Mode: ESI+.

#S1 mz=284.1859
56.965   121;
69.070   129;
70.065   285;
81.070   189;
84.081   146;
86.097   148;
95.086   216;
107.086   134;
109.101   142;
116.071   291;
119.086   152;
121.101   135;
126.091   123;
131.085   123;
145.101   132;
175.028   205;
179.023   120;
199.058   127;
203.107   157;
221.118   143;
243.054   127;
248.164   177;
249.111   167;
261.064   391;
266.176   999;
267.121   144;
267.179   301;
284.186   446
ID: Composition C15H26NO4+; not identified further. (p = 1.00). tR 134 s.
Peak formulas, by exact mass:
m/z 69.070 C5H9+
m/z 70.065 C4H8N+
m/z 81.070 C6H9+
m/z 84.081 C5H10N+
m/z 86.097 C5H12N+
m/z 95.086 C7H11+
m/z 107.086 C8H11+
m/z 109.101 C8H13+
m/z 116.071 C5H10NO2+
m/z 119.086 C9H11+
m/z 126.091 C7H12NO+
m/z 131.085 C10H11+
m/z 145.101 C11H13+
m/z 203.107 C13H15O2+ (C2H11NO2 lost)
m/z 221.118 C13H17O3+ (C2H9NO lost)
m/z 248.164 C15H22NO2+ (2 H2O lost)
m/z 266.176 C15H24NO3+ (H2O lost)
m/z 284.186 C15H26NO4+ (precursor)

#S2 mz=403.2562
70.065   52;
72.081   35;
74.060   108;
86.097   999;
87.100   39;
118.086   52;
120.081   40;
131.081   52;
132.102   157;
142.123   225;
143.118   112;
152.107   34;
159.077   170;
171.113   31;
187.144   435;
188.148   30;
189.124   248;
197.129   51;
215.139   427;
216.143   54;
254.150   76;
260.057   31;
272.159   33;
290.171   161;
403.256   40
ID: C18H35N4O6+; most likely C18H34N4O6 as [M+H]+. No structure assigned. Class: Polypeptides. (p = 0.99). tR 127 s.
Peak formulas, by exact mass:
m/z 70.065 C4H8N+
m/z 74.060 C3H8NO+
m/z 86.097 C5H12N+
m/z 118.086 C5H12NO2+
m/z 120.081 C8H10N+
m/z 131.081 C5H11N2O2+
m/z 132.102 C6H14NO2+
m/z 142.123 C8H16NO+
m/z 143.118 C7H15N2O+
m/z 159.077 C6H11N2O3+
m/z 187.144 C9H19N2O2+
m/z 189.124 C8H17N2O3+
m/z 197.129 C10H17N2O2+
m/z 215.139 C10H19N2O3+
m/z 254.150 C12H20N3O3+
m/z 290.171 C12H24N3O5+
m/z 403.256 C18H35N4O6+ (precursor)

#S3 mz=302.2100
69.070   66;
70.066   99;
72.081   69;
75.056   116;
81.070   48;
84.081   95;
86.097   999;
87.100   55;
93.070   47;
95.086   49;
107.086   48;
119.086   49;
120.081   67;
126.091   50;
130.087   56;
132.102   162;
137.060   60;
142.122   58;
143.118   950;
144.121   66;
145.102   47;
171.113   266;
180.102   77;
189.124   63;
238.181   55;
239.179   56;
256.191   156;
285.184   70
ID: C14H28N3O4+; most likely C14H27N3O4 as [M+H]+. No structure assigned. (p = 0.94). tR 134 s.
Chance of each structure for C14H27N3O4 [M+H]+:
Gly-Ile-Ile, CCC(C)C(NC(=O)C(NC(=O)CN)C(C)CC)C(=O)O 17%
Gly-Leu-Ile, CCC(C)C(NC(=O)C(CC(C)C)NC(=O)CN)C(=O)O 5%
Gly-Ile-Leu, CCC(C)C(NC(=O)CN)C(=O)NC(CC(C)C)C(=O)O 4%
not listed 74%
Peak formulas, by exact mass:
m/z 69.070 C5H9+
m/z 70.066 C4H8N+
m/z 72.081 C4H10N+
m/z 75.056 C2H7N2O+
m/z 81.070 C6H9+
m/z 84.081 C5H10N+
m/z 86.097 C5H12N+
m/z 93.070 C7H9+
m/z 95.086 C7H11+
m/z 107.086 C8H11+
m/z 119.086 C9H11+
m/z 120.081 C8H10N+
m/z 126.091 C7H12NO+
m/z 130.087 C6H12NO2+
m/z 132.102 C6H14NO2+
m/z 137.060 C8H9O2+
m/z 142.122 C8H16NO+
m/z 143.118 C7H15N2O+
m/z 145.102 C11H13+
m/z 171.113 C8H15N2O2+
m/z 189.124 C8H17N2O3+

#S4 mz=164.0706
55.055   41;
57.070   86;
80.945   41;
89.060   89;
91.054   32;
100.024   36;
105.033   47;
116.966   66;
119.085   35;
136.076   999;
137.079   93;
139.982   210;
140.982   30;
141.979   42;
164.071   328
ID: Composition C9H10NO2+; not identified further. (p = 1.00). tR 142 s.
Chance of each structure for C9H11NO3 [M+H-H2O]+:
Tyrosine, NC(Cc1ccc(O)cc1)C(=O)O 15%
not listed 85%
Peak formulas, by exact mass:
m/z 55.055 C4H7+
m/z 105.033 C7H5O+ (C2H5NO lost)
m/z 136.076 C8H10NO+ (CO lost)
m/z 164.071 C9H10NO2+ (precursor)

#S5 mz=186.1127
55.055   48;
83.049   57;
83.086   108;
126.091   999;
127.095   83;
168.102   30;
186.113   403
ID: C9H16NO3+; most likely C9H15NO3 as [M+H]+. No structure assigned. (p = 0.94). tR 134 s.
Peak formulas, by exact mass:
m/z 55.055 C4H7+
m/z 83.049 C5H7O+
m/z 83.086 C6H11+
m/z 126.091 C7H12NO+ (C2H4O2 lost)
m/z 186.113 C9H16NO3+ (precursor)

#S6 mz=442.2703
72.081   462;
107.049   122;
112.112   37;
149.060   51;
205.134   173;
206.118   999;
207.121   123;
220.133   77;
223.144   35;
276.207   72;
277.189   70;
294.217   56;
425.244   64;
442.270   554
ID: C25H36N3O4+; most likely C25H35N3O4 as [M+H]+. No structure assigned. Class: Phenols. (p = 0.96). tR 137 s.
Chance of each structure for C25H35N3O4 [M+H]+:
NCCCCN(CCCNC(=O)CCc1ccc(O)cc1)C(=O)CCc1ccc(O)cc1 (in silico) 17%
O=C(CCc1ccc(O)cc1)NCCCCNCCCNC(=O)CCc1ccc(O)cc1 (in silico) 3%
not listed 80%
Peak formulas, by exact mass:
m/z 72.081 C4H10N+
m/z 107.049 C7H7O+
m/z 149.060 C9H9O2+
m/z 205.134 C12H17N2O+
m/z 206.118 C12H16NO2+
m/z 220.133 C13H18NO2+
m/z 276.207 C16H26N3O+
m/z 294.217 C16H28N3O2+
m/z 425.244 C25H33N2O4+ (NH3 lost)
m/z 442.270 C25H36N3O4+ (precursor)

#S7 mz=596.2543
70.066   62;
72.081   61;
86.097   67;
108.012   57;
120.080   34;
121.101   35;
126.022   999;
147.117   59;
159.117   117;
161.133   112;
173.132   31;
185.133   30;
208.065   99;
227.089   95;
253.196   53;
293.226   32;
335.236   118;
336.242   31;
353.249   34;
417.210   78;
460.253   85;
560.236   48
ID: C26H46NO10S2+; most likely C26H45NO10S2 as [M+H]+. No structure assigned. Class: Steroids and steroid derivatives. (p = 0.94). tR 133 s.
Peak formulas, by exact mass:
m/z 70.066 C4H8N+
m/z 72.081 C4H10N+
m/z 86.097 C5H12N+
m/z 108.012 C2H6NO2S+
m/z 126.022 C2H8NO3S+
m/z 147.117 C11H15+
m/z 159.117 C12H15+
m/z 161.133 C12H17+
m/z 208.065 C7H14NO4S+
m/z 227.089 C15H15S+
m/z 253.196 C19H25+
m/z 335.236 C24H31O+
m/z 560.236 C26H42NO8S2+ (2 H2O lost)

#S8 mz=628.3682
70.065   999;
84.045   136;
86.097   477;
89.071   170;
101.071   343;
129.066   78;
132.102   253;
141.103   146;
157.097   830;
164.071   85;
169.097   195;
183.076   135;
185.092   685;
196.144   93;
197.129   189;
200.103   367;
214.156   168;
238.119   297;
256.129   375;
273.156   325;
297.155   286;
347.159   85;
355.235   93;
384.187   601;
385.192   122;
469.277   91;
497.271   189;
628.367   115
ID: C28H50N7O9+; most likely C28H49N7O9 as [M+H]+. No structure assigned. Class: Polypeptides. (p = 0.96). tR 143 s.
Peak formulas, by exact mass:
m/z 70.065 C4H8N+
m/z 84.045 C4H6NO+
m/z 86.097 C5H12N+
m/z 89.071 C3H9N2O+
m/z 101.071 C4H9N2O+
m/z 129.066 C5H9N2O2+
m/z 132.102 C6H14NO2+
m/z 141.103 C7H13N2O+
m/z 157.097 C7H13N2O2+
m/z 164.071 C9H10NO2+
m/z 169.097 C8H13N2O2+
m/z 183.076 C8H11N2O3+
m/z 185.092 C8H13N2O3+
m/z 196.144 C10H18N3O+
m/z 197.129 C10H17N2O2+
m/z 200.103 C8H14N3O3+
m/z 214.156 C10H20N3O2+
m/z 238.119 C11H16N3O3+
m/z 273.156 C11H21N4O4+
m/z 347.159 C18H23N2O5+
m/z 384.187 C16H26N5O6+
m/z 628.367 C28H50N7O9+ (precursor)

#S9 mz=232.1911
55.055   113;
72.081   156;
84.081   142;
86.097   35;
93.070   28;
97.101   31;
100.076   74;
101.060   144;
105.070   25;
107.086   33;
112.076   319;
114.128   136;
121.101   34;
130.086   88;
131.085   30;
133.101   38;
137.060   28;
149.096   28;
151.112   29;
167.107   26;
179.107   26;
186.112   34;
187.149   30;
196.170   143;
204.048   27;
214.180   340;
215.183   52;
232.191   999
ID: C12H26NO3+; most likely C12H25NO3 as [M+H]+. No structure assigned. (p = 0.91). tR 133 s.
Peak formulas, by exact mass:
m/z 55.055 C4H7+
m/z 72.081 C4H10N+
m/z 84.081 C5H10N+
m/z 86.097 C5H12N+
m/z 93.070 C7H9+
m/z 97.101 C7H13+
m/z 100.076 C5H10NO+
m/z 101.060 C5H9O2+
m/z 105.070 C8H9+
m/z 107.086 C8H11+
m/z 112.076 C6H10NO+
m/z 114.128 C7H16N+
m/z 130.086 C6H12NO2+
m/z 133.101 C10H13+ (C2H13NO3 lost)
m/z 151.112 C10H15O+ (C2H11NO2 lost)
m/z 196.170 C12H22NO+ (2 H2O lost)
m/z 214.180 C12H24NO2+ (H2O lost)
m/z 232.191 C12H26NO3+ (precursor)

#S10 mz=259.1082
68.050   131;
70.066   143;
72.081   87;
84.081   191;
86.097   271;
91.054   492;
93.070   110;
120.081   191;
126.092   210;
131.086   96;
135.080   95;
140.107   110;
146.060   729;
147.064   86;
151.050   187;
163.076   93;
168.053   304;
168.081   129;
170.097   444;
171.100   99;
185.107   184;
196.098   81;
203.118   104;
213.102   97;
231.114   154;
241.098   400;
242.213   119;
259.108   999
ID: C14H15N2O3+; most likely C14H14N2O3 as [M+H]+. No structure assigned. (p = 0.78). tR 123 s.
Peak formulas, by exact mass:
m/z 68.050 C4H6N+
m/z 70.066 C4H8N+
m/z 72.081 C4H10N+
m/z 84.081 C5H10N+
m/z 91.054 C7H7+
m/z 93.070 C7H9+
m/z 120.081 C8H10N+
m/z 131.086 C10H11+
m/z 135.080 C9H11O+
m/z 146.060 C9H8NO+
m/z 151.050 C7H7N2O2+
m/z 163.076 C10H11O2+ (C4H4N2O lost)
m/z 168.053 C7H8N2O3+•
m/z 168.081 C12H10N+ (C2H5NO3 lost)
m/z 170.097 C12H12N+ (C2H3NO3 lost)
m/z 185.107 C12H13N2+ (C2H2O3 lost)
m/z 203.118 C12H15N2O+ (C2O2 lost)
m/z 213.102 C13H13N2O+ (CH2O2 lost)
m/z 231.114 C13H15N2O2+ (CO lost)
m/z 241.098 C14H13N2O2+ (H2O lost)
m/z 259.108 C14H15N2O3+ (precursor)

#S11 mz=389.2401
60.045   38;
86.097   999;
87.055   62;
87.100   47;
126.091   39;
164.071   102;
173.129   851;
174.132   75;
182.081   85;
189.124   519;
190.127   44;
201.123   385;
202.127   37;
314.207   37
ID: C17H33N4O6+; most likely C17H32N4O6 as [M+H]+. No structure assigned. Class: Polypeptides. (p = 0.98). tR 126 s.
Chance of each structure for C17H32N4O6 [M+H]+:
CC(C)CC(NC(=O)C(N)CO)C(=O)NC(CC(C)C)C(=O)NCC(=O)O (in silico) 12%
CCC(C)C(NC(=O)C(N)CO)C(=O)NC(CC(C)C)C(=O)NCC(=O)O (in silico) 3%
not listed 85%
Peak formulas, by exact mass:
m/z 86.097 C5H12N+
m/z 87.055 C3H7N2O+
m/z 164.071 C9H10NO2+
m/z 173.129 C8H17N2O2+
m/z 182.081 C9H12NO3+
m/z 189.124 C8H17N2O3+
m/z 201.123 C9H17N2O3+

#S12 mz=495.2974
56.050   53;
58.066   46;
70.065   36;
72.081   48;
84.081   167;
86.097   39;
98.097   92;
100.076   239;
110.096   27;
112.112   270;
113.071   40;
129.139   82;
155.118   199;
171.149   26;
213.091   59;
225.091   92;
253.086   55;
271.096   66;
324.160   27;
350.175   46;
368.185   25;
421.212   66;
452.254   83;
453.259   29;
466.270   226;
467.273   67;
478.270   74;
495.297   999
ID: C28H39N4O4+; most likely C28H38N4O4 as [M+H]+. No structure assigned. Class: Macrolactams. (p = 0.97). tR 121 s.
Chance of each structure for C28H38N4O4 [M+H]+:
O=C1CC2NCCCNCCCCN(CCCN1)C(=O)CCc1ccc(O)c(c1)Oc1ccc2cc1 (in silico) 18%
not listed 82%
Peak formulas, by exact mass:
m/z 56.050 C3H6N+
m/z 58.066 C3H8N+
m/z 70.065 C4H8N+
m/z 72.081 C4H10N+
m/z 84.081 C5H10N+
m/z 86.097 C5H12N+
m/z 98.097 C6H12N+
m/z 100.076 C5H10NO+
m/z 110.096 C7H12N+
m/z 112.112 C7H14N+
m/z 113.071 C5H9N2O+
m/z 129.139 C7H17N2+
m/z 155.118 C8H15N2O+
m/z 171.149 C9H19N2O+
m/z 213.091 C14H13O2+
m/z 225.091 C15H13O2+
m/z 253.086 C16H13O3+
m/z 324.160 C20H22NO3+
m/z 350.175 C22H24NO3+
m/z 368.185 C22H26NO4+
m/z 421.212 C25H29N2O4+ (C3H10N2 lost)
m/z 452.254 C26H34N3O4+ (C2H5N lost)
m/z 466.270 C27H36N3O4+ (CH3N lost)
m/z 478.270 C28H36N3O4+ (NH3 lost)
m/z 495.297 C28H39N4O4+ (precursor)

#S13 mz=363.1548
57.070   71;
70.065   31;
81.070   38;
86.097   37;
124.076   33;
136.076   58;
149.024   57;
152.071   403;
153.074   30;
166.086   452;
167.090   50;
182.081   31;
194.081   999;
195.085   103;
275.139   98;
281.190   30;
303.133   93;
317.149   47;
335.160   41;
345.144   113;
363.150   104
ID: C18H23N2O6+; most likely C18H22N2O6 as [M+H]+. No structure assigned. (p = 0.95). tR 143 s.
Peak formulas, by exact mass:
m/z 57.070 C4H9+
m/z 136.076 C8H10NO+
m/z 149.024 C8H5O3+
m/z 152.071 C8H10NO2+
m/z 166.086 C9H12NO2+
m/z 194.081 C10H12NO3+
m/z 275.139 C15H19N2O3+ (C3H4O3 lost)
m/z 303.133 C16H19N2O4+ (C2H4O2 lost)
m/z 317.149 C17H21N2O4+ (CH2O2 lost)
m/z 335.160 C17H23N2O5+ (CO lost)
m/z 345.144 C18H21N2O5+ (H2O lost)

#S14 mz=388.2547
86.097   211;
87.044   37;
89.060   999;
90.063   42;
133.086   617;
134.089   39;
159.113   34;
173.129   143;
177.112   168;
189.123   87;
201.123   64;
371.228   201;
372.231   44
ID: Composition C16H38NO9+; not identified further. Class: Organooxygen compounds. (p = 1.00). tR 121 s.
Peak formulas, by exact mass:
m/z 89.060 C4H9O2+
m/z 133.086 C6H13O3+
m/z 177.112 C8H17O4+
m/z 371.228 C16H35O9+ (NH3 lost)

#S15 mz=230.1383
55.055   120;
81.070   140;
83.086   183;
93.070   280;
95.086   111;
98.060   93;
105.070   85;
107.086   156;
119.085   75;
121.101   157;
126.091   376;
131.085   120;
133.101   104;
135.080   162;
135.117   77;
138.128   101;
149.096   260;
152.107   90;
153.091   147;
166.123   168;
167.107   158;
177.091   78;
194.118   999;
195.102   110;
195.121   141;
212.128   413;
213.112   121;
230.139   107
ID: C11H20NO4+; most likely C11H19NO4 as [M+H]+. No structure assigned. (p = 0.82). tR 143 s.
Peak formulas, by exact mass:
m/z 55.055 C4H7+
m/z 81.070 C6H9+
m/z 83.086 C6H11+
m/z 93.070 C7H9+
m/z 95.086 C7H11+
m/z 98.060 C5H8NO+
m/z 105.070 C8H9+
m/z 107.086 C8H11+
m/z 119.085 C9H11+
m/z 126.091 C7H12NO+
m/z 131.085 C10H11+ (CH9NO4 lost)
m/z 133.101 C10H13+ (CH7NO4 lost)
m/z 135.080 C9H11O+ (C2H9NO3 lost)
m/z 135.117 C10H15+ (CH5NO4 lost)
m/z 138.128 C9H16N+ (C2H4O4 lost)
m/z 149.096 C10H13O+ (CH7NO3 lost)
m/z 152.107 C9H14NO+ (C2H6O3 lost)
m/z 153.091 C9H13O2+ (C2H7NO2 lost)
m/z 166.123 C10H16NO+ (CH2O2 + H2O lost)
m/z 167.107 C10H15O2+ (CH5NO2 lost)
m/z 177.091 C11H13O2+ (2 H2O + NH3 lost)
m/z 194.118 C11H16NO2+ (2 H2O lost)
m/z 195.102 C11H15O3+ (H2O + NH3 lost)
m/z 212.128 C11H18NO3+ (H2O lost)
m/z 213.112 C11H17O4+ (NH3 lost)
m/z 230.139 C11H20NO4+ (precursor)

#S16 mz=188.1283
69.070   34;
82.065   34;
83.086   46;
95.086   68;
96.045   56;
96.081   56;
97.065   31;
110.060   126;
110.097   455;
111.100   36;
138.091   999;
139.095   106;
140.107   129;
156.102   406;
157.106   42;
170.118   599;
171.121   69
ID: Composition C9H18NO3+; not identified further. (p = 1.00). tR 130 s.
Peak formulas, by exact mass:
m/z 83.086 C6H11+
m/z 95.086 C7H11+ (C2H7NO3 lost)
m/z 96.045 C5H6NO+ (C4H12O2 lost)
m/z 96.081 C6H10N+ (C3H8O3 lost)
m/z 110.060 C6H8NO+ (C3H10O2 lost)
m/z 110.097 C7H12N+ (C2H6O3 lost)
m/z 138.091 C8H12NO+ (CH6O2 lost)
m/z 140.107 C8H14NO+ (CH4O2 lost)
m/z 156.102 C8H14NO2+ (CH4O lost)
m/z 170.118 C9H16NO2+ (H2O lost)

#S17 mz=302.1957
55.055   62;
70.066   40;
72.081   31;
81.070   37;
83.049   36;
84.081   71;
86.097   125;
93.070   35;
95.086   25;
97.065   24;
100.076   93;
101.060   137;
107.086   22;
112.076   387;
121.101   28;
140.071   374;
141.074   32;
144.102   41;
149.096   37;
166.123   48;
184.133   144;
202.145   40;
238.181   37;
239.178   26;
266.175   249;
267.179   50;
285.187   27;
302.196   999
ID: C15H28NO5+; most likely C15H27NO5 as [M+H]+. No structure assigned. (p = 0.89). tR 129 s.
Peak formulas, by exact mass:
m/z 55.055 C4H7+
m/z 70.066 C4H8N+
m/z 72.081 C4H10N+
m/z 81.070 C6H9+
m/z 83.049 C5H7O+
m/z 84.081 C5H10N+
m/z 86.097 C5H12N+
m/z 93.070 C7H9+
m/z 95.086 C7H11+
m/z 97.065 C6H9O+
m/z 100.076 C5H10NO+
m/z 101.060 C5H9O2+
m/z 107.086 C8H11+
m/z 112.076 C6H10NO+
m/z 140.071 C7H10NO2+
m/z 144.102 C7H14NO2+
m/z 149.096 C10H13O+
m/z 166.123 C10H16NO+
m/z 184.133 C10H18NO2+
m/z 202.145 C10H20NO3+
m/z 238.181 C14H24NO2+ (CH2O2 + H2O lost)
m/z 266.175 C15H24NO3+ (2 H2O lost)
m/z 302.196 C15H28NO5+ (precursor)

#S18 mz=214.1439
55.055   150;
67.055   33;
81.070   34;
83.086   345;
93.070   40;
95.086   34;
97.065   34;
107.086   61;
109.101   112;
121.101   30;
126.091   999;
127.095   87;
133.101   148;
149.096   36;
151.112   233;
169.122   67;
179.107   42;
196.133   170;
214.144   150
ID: Composition C11H20NO3+; not identified further. (p = 0.96). tR 139 s.
Peak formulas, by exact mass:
m/z 55.055 C4H7+
m/z 83.086 C6H11+
m/z 107.086 C8H11+
m/z 109.101 C8H13+
m/z 126.091 C7H12NO+ (C4H8O2 lost)
m/z 133.101 C10H13+ (CH7NO3 lost)
m/z 151.112 C10H15O+ (CH5NO2 lost)
m/z 169.122 C10H17O2+ (CH3NO lost)
m/z 179.107 C11H15O2+ (H2O + NH3 lost)
m/z 196.133 C11H18NO2+ (H2O lost)
m/z 214.144 C11H20NO3+ (precursor)

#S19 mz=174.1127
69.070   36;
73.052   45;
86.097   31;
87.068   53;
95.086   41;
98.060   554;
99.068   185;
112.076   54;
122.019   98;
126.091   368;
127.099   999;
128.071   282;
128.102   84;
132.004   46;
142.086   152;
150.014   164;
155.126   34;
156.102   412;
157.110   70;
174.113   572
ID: C8H16NO3+; most likely C8H15NO3 as [M+H]+. No structure assigned. (p = 0.76). tR 130 s.
Peak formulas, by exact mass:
m/z 95.086 C7H11+ (CH5NO3 lost)
m/z 98.060 C5H8NO+ (C3H8O2 lost)
m/z 112.076 C6H10NO+ (C2H6O2 lost)
m/z 126.091 C7H12NO+ (CH4O2 lost)
m/z 128.071 C6H10NO2+ (C2H6O lost)
m/z 142.086 C7H12NO2+ (CH4O lost)
m/z 156.102 C8H14NO2+ (H2O lost)
m/z 174.113 C8H16NO3+ (precursor)

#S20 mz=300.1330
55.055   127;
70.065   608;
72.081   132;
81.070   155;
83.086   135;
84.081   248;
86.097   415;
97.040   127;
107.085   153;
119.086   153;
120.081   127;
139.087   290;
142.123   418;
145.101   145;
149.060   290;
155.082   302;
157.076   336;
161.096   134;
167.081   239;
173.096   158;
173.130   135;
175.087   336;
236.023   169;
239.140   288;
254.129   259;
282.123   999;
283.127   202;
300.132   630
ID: C16H18N3O3+; most likely C16H17N3O3 as [M+H]+. No structure assigned. (p = 0.94). tR 127 s.
Chance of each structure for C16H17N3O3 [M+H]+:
O=C1C2CC3(O)c4ccccc4NC3N2C(=O)C2CCCN12 36%
not listed 64%
Peak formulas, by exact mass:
m/z 55.055 C4H7+
m/z 70.065 C4H8N+
m/z 72.081 C4H10N+
m/z 81.070 C6H9+
m/z 83.086 C6H11+
m/z 84.081 C5H10N+
m/z 86.097 C5H12N+
m/z 97.040 C4H5N2O+
m/z 107.085 C8H11+
m/z 119.086 C9H11+
m/z 120.081 C8H10N+
m/z 139.087 C7H11N2O+
m/z 145.101 C11H13+
m/z 149.060 C9H9O2+
m/z 155.082 C7H11N2O2+
m/z 157.076 C10H9N2+
m/z 161.096 C11H13O+
m/z 167.081 C8H11N2O2+
m/z 173.096 C12H13O+
m/z 175.087 C10H11N2O+
m/z 254.129 C15H16N3O+ (CH2O2 lost)
m/z 282.123 C16H16N3O2+ (H2O lost)
m/z 300.132 C16H18N3O3+ (precursor)

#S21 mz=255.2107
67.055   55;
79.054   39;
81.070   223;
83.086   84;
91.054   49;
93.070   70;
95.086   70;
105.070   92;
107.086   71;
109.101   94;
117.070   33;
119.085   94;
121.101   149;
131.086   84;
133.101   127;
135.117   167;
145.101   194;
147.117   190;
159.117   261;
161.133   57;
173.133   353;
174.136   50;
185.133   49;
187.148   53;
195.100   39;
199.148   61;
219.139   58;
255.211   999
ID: Composition C19H27+; not identified further. Class: Steroids and steroid derivatives. (p = 1.00). tR 144 s.
Peak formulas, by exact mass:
m/z 67.055 C5H7+
m/z 79.054 C6H7+
m/z 81.070 C6H9+
m/z 83.086 C6H11+
m/z 91.054 C7H7+
m/z 93.070 C7H9+
m/z 95.086 C7H11+
m/z 105.070 C8H9+
m/z 107.086 C8H11+
m/z 109.101 C8H13+
m/z 117.070 C9H9+
m/z 119.085 C9H11+
m/z 131.086 C10H11+
m/z 133.101 C10H13+
m/z 135.117 C10H15+
m/z 145.101 C11H13+
m/z 147.117 C11H15+
m/z 159.117 C12H15+ (C7H12 lost)
m/z 161.133 C12H17+ (C7H10 lost)
m/z 173.133 C13H17+ (C6H10 lost)
m/z 185.133 C14H17+ (C5H10 lost)
m/z 187.148 C14H19+ (C5H8 lost)
m/z 199.148 C15H19+ (C4H8 lost)
m/z 255.211 C19H27+ (precursor)

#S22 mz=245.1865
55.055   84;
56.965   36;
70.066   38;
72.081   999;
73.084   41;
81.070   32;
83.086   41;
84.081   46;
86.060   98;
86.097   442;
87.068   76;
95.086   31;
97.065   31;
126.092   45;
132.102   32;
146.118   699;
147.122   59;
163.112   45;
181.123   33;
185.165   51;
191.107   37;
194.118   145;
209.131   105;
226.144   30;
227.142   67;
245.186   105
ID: C12H25N2O3+; most likely C12H24N2O3 as [M+H]+. No structure assigned. Class: Carboxylic acids and derivatives. (p = 0.96). tR 135 s.
Peak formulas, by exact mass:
m/z 55.055 C4H7+
m/z 72.081 C4H10N+
m/z 83.086 C6H11+
m/z 84.081 C5H10N+
m/z 86.060 C4H8NO+
m/z 86.097 C5H12N+
m/z 126.092 C7H12NO+
m/z 146.118 C7H16NO2+ (C5H9NO lost)
m/z 163.112 C11H15O+ (CH10N2O2 lost)
m/z 185.165 C10H21N2O+ (C2H4O2 lost)
m/z 245.186 C12H25N2O3+ (precursor)

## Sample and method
Organism: Rattus norvegicus
Acquired on: Q Exactive
Material: feces
Title: ONR RatStudy
